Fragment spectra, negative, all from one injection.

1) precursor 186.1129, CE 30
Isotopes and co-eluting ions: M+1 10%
186.1130/1000 <precursor>,125.0961/685 <C8H13O->,139.8717/346,157.8824/175,57.9744/109,61.9871/85,142.1231/58 <C8H16NO->,97.0648/42 <C6H9O->
ID: Composition C9H16NO3-; not identified further. (p = 1.00). RT = 0.2 min

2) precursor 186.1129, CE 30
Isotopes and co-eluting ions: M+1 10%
186.1129/1000 <precursor>,125.0961/747 <C8H13O->,139.8718/370,157.8820/174,57.9743/94,61.9869/77,142.1231/28,169.0859/22,97.0647/18
ID: Composition C9H16NO3-; not identified further. (p = 1.00). RT = 0.3 min

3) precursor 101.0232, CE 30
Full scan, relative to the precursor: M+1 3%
101.0232/1000 <precursor>,73.0281/473 <C3H5O2->,57.0332/418 <C3H5O->,59.0126/320 <C2H3O2->,71.0126/70 <C3H3O2->,55.0175/60 <C3H3O->
ID: Composition C4H5O3-; not identified further. (p = 0.97). RT = 1.3 min

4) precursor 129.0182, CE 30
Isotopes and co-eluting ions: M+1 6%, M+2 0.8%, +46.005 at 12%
67.0176/1000 <C4H3O->,57.0332/705 <C3H5O->,100.9868/402 <C3HO4->,72.9920/272 <C2HO3->,85.0282/100 <C4H5O2->,65.0223/79
ID: Composition C5H5O4-; not identified further. (p = 0.99). RT = 1.3 min

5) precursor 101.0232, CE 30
101.0232/1000 <precursor>,73.0283/713 <C3H5O2->,59.0126/309 <C2H3O2->,57.0332/189 <C3H5O->,74.9732/138
ID: Composition C4H5O3-; not identified further. (p = 0.97). RT = 1.3 min

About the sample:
Species: Arabidopsis thaliana
MS platform: Thermo Q Exactive HF hybrid Orbitrap
Preparation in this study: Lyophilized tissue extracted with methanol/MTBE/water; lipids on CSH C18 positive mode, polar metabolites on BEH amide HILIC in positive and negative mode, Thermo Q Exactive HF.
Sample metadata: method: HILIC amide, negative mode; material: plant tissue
Study: Arabidopsis Nit1 knockout metabolomics
Repository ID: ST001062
